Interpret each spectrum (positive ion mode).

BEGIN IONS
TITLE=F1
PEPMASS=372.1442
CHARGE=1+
70.0655 23 C4H8N+
72.0812 15 C4H10N+
74.0475 6
84.0445 12 C4H6NO+
84.0809 30 C5H10N+
86.0965 48 C5H12N+
103.0389 6
116.0705 8 C5H10NO2+
120.0806 10 C8H10N+
126.0524 34 C4H9NNaO2+
129.1025 13 C6H13N2O+
136.0753 8 C8H10NO+
146.1880 6
247.0999 35 C14H16ClN2+
279.2962 8
372.1442 100 C18H24ClN3NaO2+ precursor
END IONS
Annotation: Likely formula C18H24ClN3O2 ([M+Na]+, ion C18H24ClN3NaO2+). Likely class: Quinolines and derivatives. Another ion of the same compound would help confirm this. Retention time: 2.2 min.

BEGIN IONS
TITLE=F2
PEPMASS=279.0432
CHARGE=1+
70.0654 13
72.0811 3
84.0807 6
86.0965 6
94.0526 88 C5H6N2+•
95.0493 3
98.0964 35
99.0996 10
120.0807 9
136.0750 3
139.0391 11 C7H7O3+
149.0232 9 C8H5O3+
149.0344 9 C7H5N2O2+
169.0753 14 C11H9N2+
181.0334 5
184.9902 10 C7H5O4S+ (C5H6N2 lost)
190.1228 4
199.2394 3
213.0655 4 C12H9N2O2+ (H2O2S lost)
230.0610 4
279.0434 100 C12H11N2O4S+ precursor
END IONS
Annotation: Likely formula C12H10N2O4S ([M+H]+, ion C12H11N2O4S+). Retention time: 2.2 min.
Candidates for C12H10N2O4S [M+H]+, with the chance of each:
- 4-(pyridin-2-ylsulfamoyl)benzoic acid, O=C(O)c1ccc(S(=O)(=O)Nc2ccccn2)cc1 0.23
- 3-(pyridin-2-ylsulfamoyl)benzoic acid, O=C(O)c1cccc(S(=O)(=O)Nc2ccccn2)c1 0.03
- something else 0.74

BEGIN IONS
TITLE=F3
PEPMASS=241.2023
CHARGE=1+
69.0702 12 C5H9+
70.0655 6 C4H8N+
72.0811 5 C4H10N+
84.0446 3 C4H6NO+
84.0809 5 C5H10N+
86.0966 5 C5H12N+
109.0759 4 C6H9N2+
113.1073 20 C6H13N2+
114.0913 43 C6H12NO+
115.0867 9 C5H11N2O+
131.1177 20 C6H15N2O+
156.1131 45 C7H14N3O+ (C5H11N lost)
160.9452 3
165.9505 3
173.1395 23 C7H17N4O+ (C5H8 lost)
195.1485 5 C11H19N2O+ (CH6N2 lost)
197.0379 3
241.2024 100 C12H25N4O+ precursor
END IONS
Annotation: Likely formula C12H24N4O ([M+H]+, ion C12H25N4O+). Likely class: Carboxylic acids and derivatives. Retention time: 2.2 min.
Candidates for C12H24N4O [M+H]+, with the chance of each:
- CC(=O)NCCCCNC(N)=NCC=C(C)C 0.29
- CC(=O)NCCCCN(CC=C(C)C)C(=N)N 0.24
- something else 0.47

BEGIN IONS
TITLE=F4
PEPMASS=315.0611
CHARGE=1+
279.0405 22
279.0751 3
297.0509 100 C15H9N2O5+ (H2O lost)
297.0849 6
315.0610 37 C15H11N2O6+ precursor
END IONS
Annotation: Tentative composition C15H11N2O6+. Retention time: 2.3 min.

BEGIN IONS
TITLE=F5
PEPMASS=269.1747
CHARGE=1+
69.0702 7 C5H9+
81.0700 20 C6H9+
93.0699 18 C7H9+
95.0855 22 C7H11+
105.0699 11 C8H9+
107.0855 22 C8H11+
109.0648 8 C7H9O+
109.1012 17 C8H13+
119.0854 9 C9H11+
121.1010 9 C9H13+
123.0803 9 C8H11O+
131.0855 6 C10H11+
133.1010 22 C10H13+
135.0803 29 C9H11O+
145.1011 10 C11H13+
147.1168 13 C11H15+
149.0960 9 C10H13O+
149.1325 8 C11H17+
151.1117 27 C10H15O+
159.0806 7
159.1167 6 C12H15+
161.1325 7 C12H17+
163.1116 7 C11H15O+
163.1481 13 C12H19+
173.1324 21 C13H17+ (C2H8O4 lost)
175.1117 17 C12H15O+ (C3H10O3 lost)
179.1067 31 C11H15O2+ (C4H10O2 lost)
187.1481 19 C14H19+ (CH6O4 lost)
189.1273 9 C13H17O+ (C2H8O3 lost)
191.1429 33 C13H19O+ (C2H6O3 lost)
193.1223 22 C12H17O2+ (C3H8O2 lost)
205.1586 16 C14H21O+ (CH2O2 + H2O lost)
215.1430 25 C15H19O+ (3 H2O lost)
233.1536 54 C15H21O2+ (2 H2O lost)
251.1641 27 C15H23O3+ (H2O lost)
269.1747 100 C15H25O4+ precursor
END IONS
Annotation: Likely formula C15H24O4 ([M+H]+, ion C15H25O4+). Retention time: 2.3 min.
Candidates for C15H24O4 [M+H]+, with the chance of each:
- Deoxydihydro-artemisinin, CC1CCC2C(C)C(O)OC3OC4(C)CCC1C32O4 0.10
- CC1CCC2C(C)COC3OC4(C)CCC1C32OO4 0.03
- something else 0.87

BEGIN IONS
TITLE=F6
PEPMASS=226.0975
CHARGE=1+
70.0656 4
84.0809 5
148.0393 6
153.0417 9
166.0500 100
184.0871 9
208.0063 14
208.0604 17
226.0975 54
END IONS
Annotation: Unassigned. Retention time: 2.3 min.

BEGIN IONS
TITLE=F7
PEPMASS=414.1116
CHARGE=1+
70.0655 18 C4H8N+
72.0810 11 C4H10N+
72.9142 4
82.0076 4
84.0809 10 C5H10N+
86.0965 20 C5H12N+
94.0525 11 C5H6N2+•
95.0603 27 C5H7N2+
110.0710 5 C5H8N3+
120.0808 5 C8H10N+
129.1020 8 C6H13N2O+
136.0761 5 C8H10NO+
182.0731 14 C13H10O+•
183.0810 6 C13H11O+
193.0659 4 C9H11N3S+•
195.0816 4 C9H13N3S+•
211.0759 6 C14H11O2+
214.0620 25
229.0321 13 C13H9O2S+
239.0706 9 C15H11O3+
246.0345 5
247.0427 6 C13H11O3S+
274.1105 9 C18H14N2O+•
303.1120 5 C19H15N2O2+
311.7147 5
368.1052 16 C19H18N3O3S+ (CH2O2 lost)
369.0907 26 C19H17N2O4S+ (CH3NO lost)
414.1119 100 C20H20N3O5S+ precursor
END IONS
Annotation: Formula only (level 4): C20H19N3O5S, [M+H]+. Retention time: 2.3 min.

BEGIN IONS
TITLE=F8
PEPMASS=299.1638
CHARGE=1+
81.0702 7 C6H9+
84.0811 9
86.0968 11
105.0699 7 C8H9+
121.0648 9 C8H9O+
123.0442 9 C7H7O2+
143.0857 13 C11H11+
145.1015 7 C11H13+
147.0802 7 C10H11O+
155.0854 31 C12H11+
157.1014 27 C12H13+
159.0806 10 C11H11O+
169.1013 23 C13H13+
171.0810 9 C12H11O+
171.1167 21 C13H15+
173.0963 18 C12H13O+
183.0809 10 C13H11O+
185.0960 19 C13H13O+
187.1119 9 C13H15O+
193.0162 11
193.1016 7 C15H13+
195.1167 17 C15H15+
197.0958 15 C14H13O+
197.1326 100 C15H17+
211.1125 11 C15H15O+ (C4H8O2 lost)
211.1470 13
213.1272 14 C15H17O+ (C4H6O2 lost)
221.1328 28 C17H17+ (C2H6O3 lost)
235.1482 12 C18H19+ (CH2O2 + H2O lost)
237.1278 9 C17H17O+ (C2H6O2 lost)
239.1062 7 C16H15O2+ (C3H8O lost)
239.1431 98 C17H19O+ (C2H4O2 lost)
253.1584 17 C18H21O+ (CH2O2 lost)
263.1430 29 C19H19O+ (2 H2O lost)
281.1539 41 C19H21O2+ (H2O lost)
299.1649 86 C19H23O3+ precursor
END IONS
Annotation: Precursor ion composition C19H23O3+; no structure assigned. Retention time: 2.3 min.

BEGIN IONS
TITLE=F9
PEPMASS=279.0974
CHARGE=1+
86.0974 3
94.0525 4
120.0808 26 C8H10N+
149.0243 3
198.0551 3
200.0711 3
216.0666 3
218.0809 4 C12H12NO3+ (CH3NO2 lost)
243.0765 31 C13H11N2O3+ (2 H2O lost)
244.0605 6 C13H10NO4+ (H2O + NH3 lost)
261.0871 100 C13H13N2O4+ (H2O lost)
262.0714 6 C13H12NO5+ (NH3 lost)
279.0972 33 C13H15N2O5+ precursor
END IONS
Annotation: The ion is C13H15N2O5+. Retention time: 2.3 min.

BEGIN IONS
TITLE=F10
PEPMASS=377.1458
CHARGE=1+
57.0341 8 C3H5O+
69.0339 11 C4H5O+
70.0654 6
71.0131 3 C3H3O2+
71.0494 4 C4H7O+
72.0809 4
75.0442 3 C3H7O2+
81.0339 4 C5H5O+
84.0444 3
84.0807 6
86.0964 7
99.0441 8 C5H7O2+
116.0706 3
120.0806 5
129.1020 4
172.0878 7 C10H10N3+
200.0813 4 C11H10N3O+
216.0767 5 C11H10N3O2+
243.0876 87 C12H11N4O2+ from *n1c2nc(=O)[nH]c(=O)c-2nc2cc(C)c(C)cc21
359.1335 6
377.1456 100 C17H21N4O6+ precursor
END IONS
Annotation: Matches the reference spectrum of Riboflavin. Formula C17H20N4O6, ion [M+H]+, structure n1c2n(CC(O)C(O)C(O)CO)c3cc(C)c(C)cc3nc-2c(=O)[nH]c1=O. Class: Organoheterocyclic compounds > Pteridines and derivatives. Retention time: 2.4 min.

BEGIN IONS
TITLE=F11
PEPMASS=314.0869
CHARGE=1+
131.0338 5 C5H7O4+
148.0392 11 C8H6NO2+
166.0499 100 C8H8NO3+
180.0658 5 C9H10NO3+
314.0875 15 C13H16NO8+ precursor
END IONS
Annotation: The ion is C13H16NO8+. Likely class: Carboxylic acids and derivatives. Retention time: 2.4 min.

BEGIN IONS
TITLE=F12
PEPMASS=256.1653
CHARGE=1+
114.1277 4 C7H16N+
168.1383 4 C10H18NO+ (C2H4N2O2 lost)
186.1489 4
210.1602 13 C11H20N3O+ (CH2O2 lost)
238.1552 100 C12H20N3O2+ (H2O lost)
256.1659 46 C12H22N3O3+ precursor
END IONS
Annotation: Likely formula C12H21N3O3 ([M+H]+, ion C12H22N3O3+). Likely class: Carboxylic acids and derivatives. Retention time: 2.4 min.

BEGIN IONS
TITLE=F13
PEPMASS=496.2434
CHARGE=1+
58.0657 6 C3H8N+
70.0654 6 C4H8N+
72.0810 19 C4H10N+
84.0810 19 C5H10N+
86.0965 13 C5H12N+
97.8961 3
112.1121 38 C7H14N+
120.0801 4 C8H10N+
129.1028 5 C6H13N2O+
129.1388 26 C7H17N2+
201.0544 4 C12H9O3+
229.2244 3
308.7438 3
323.0914 13 C19H15O5+
407.1618 5
425.1706 34 C23H25N2O6+ (C4H9N lost)
479.2185 5 C27H31N2O6+ (NH3 lost)
496.2440 100 C27H34N3O6+ precursor
END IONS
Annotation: Likely formula C27H33N3O6 ([M+H]+, ion C27H34N3O6+). Retention time: 2.4 min.

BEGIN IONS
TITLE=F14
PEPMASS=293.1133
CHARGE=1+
70.0654 3 C4H8N+
72.0810 2
84.0809 5 C5H10N+
86.0962 3 C5H12N+
94.0525 3
95.0601 4 C5H7N2+
108.0442 2
112.1117 2
114.1273 4
115.1310 2
120.0805 2 C8H10N+
134.0602 2 C8H8NO+
135.0636 2
136.0750 1
168.1009 3
179.0370 2
198.0219 4
199.0242 6
219.0291 2 C11H7O5+ (C3H10N2 lost)
227.1004 5
232.0971 3 C13H14NO3+ (CH3NO2 lost)
250.1084 2
258.0761 33 C14H12NO4+ (H2O + NH3 lost)
270.0572 1
275.0718 3
275.1026 47 C14H15N2O4+ (H2O lost)
276.0574 2
276.0865 43 C14H14NO5+ (NH3 lost)
293.1125 100 C14H17N2O5+ precursor
END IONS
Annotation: The ion is C14H17N2O5+. Retention time: 2.4 min.

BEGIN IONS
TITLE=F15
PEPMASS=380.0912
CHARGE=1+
70.0654 9 C4H8N+
71.9940 4
72.0811 17 C4H10N+
79.8688 4
84.0447 9 C4H6NO+
84.0809 11 C5H10N+
85.0287 4 C4H5O2+
86.0964 26 C5H12N+
95.0605 18 C5H7N2+
116.0708 7 C5H10NO2+
120.0812 16 C8H10N+
134.0600 17 C8H8NO+
136.0758 6 C8H10NO+
143.1180 5
157.0064 14 C5H5N2O2S+
160.0757 9 C10H10NO+
162.0548 12 C9H8NO2+
176.0708 14 C10H10NO2+
177.0786 12 C10H11NO2+•
178.0861 34 C10H12NO2+
180.0650 10 C9H10NO3+
183.0792 26
187.1077 23
192.0657 11 C10H10NO3+
206.0807 10 C11H12NO3+
209.0687 16 C10H11NO4+•
220.0605 18 C11H10NO4+
222.0762 22 C11H12NO4+
224.0921 13 C11H14NO4+
225.9876 4
238.0713 65 C11H12NO5+
254.0665 5 C11H12NO6+
286.0380 100 C11H12NO6S+ (C5H6N2 lost)
380.0920 15 C16H18N3O6S+ precursor
END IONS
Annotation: Likely formula C16H17N3O6S ([M+H]+, ion C16H18N3O6S+). Retention time: 2.5 min.
Candidates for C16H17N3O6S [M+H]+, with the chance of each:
- O=C(O)CCC(Nc1ccc(S(=O)(=O)Nc2ccccn2)cc1)C(=O)O (in silico) 0.09
- O=C(O)CCCC(=O)Nc1ccc(S(=O)(=O)Nc2ccccn2)c(O)c1 (in silico) 0.06
- something else 0.85

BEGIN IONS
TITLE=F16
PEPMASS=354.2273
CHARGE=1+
60.0448 19 C2H6NO+
65.0390 2
70.0655 6 C4H8N+
72.0812 3 C4H10N+
84.0811 6 C5H10N+
86.0965 9 C5H12N+
91.0543 4 C7H7+
108.0444 5 C6H6NO+
110.0713 2
114.0552 2 C5H8NO2+
117.0697 2 C9H9+
119.0852 2
120.0810 3 C8H10N+
132.0654 33 C5H10NO3+
134.0599 12 C8H8NO+
150.0552 5 C8H8NO2+
152.0715 2
172.0972 3 C8H14NO3+
197.1301 2
198.0218 15
241.1172 5
318.2060 30 C19H28NO3+ (2 H2O lost)
318.2394 2
336.1764 4
336.2168 57 C19H30NO4+ (H2O lost)
354.2289 100 C19H32NO5+ precursor
END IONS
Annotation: Likely formula C19H31NO5 ([M+H]+, ion C19H32NO5+). Retention time: 2.5 min.

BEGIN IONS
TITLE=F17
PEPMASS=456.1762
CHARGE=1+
70.0654 5 C4H8N+
86.0964 6 C5H12N+
122.0600 10 C7H8NO+
136.0756 46 C8H10NO+
168.0656 8 C8H10NO3+
281.0917 3
286.0707 8 C15H12NO5+
299.1026 35 C16H15N2O4+
303.0975 4 C15H15N2O5+
304.0814 32 C15H14NO6+
317.1131 100 C16H17N2O5+
321.1083 27 C15H17N2O6+
456.1751 8 C23H26N3O7+ precursor
END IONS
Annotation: Ion C23H26N3O7+; neutral C23H25N3O7, RDBE 13; structure open. Retention time: 2.5 min.

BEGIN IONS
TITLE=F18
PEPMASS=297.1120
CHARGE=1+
70.0654 6
72.0808 4
84.0808 12
86.0961 3
123.0441 55 C7H7O2+
126.0910 3
138.0908 4
145.0649 15 C10H9O+
149.0597 28 C9H9O2+
161.0593 16 C10H9O2+
181.9318 3
182.0099 3
187.0754 35 C12H11O2+
191.1183 7
191.9636 3
209.0958 6 C15H13O+ (C3H4O3 lost)
218.8098 3
234.0921 4
237.0902 9 C16H13O2+ (C2H4O2 lost)
251.0684 4
251.1071 8 C17H15O2+ (CH2O2 lost)
255.1009 5 C16H15O3+ (C2H2O lost)
255.1327 5
261.0904 7 C18H13O2+ (2 H2O lost)
279.1020 66 C18H15O3+ (H2O lost)
279.1355 6
280.0980 7
297.1118 100 C18H17O4+ precursor
END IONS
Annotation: The ion is best explained as C18H17O4+. Retention time: 2.5 min.

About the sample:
Organism: Homo sapiens
MS platform: Q Exactive
Treatment: Rox diet
Material: feces
Clinical group: rheumatoid arthritis
Time: 14 days after diet start
Dataset: Pilot Data - Human Rheumatoid arthritis
Keywords: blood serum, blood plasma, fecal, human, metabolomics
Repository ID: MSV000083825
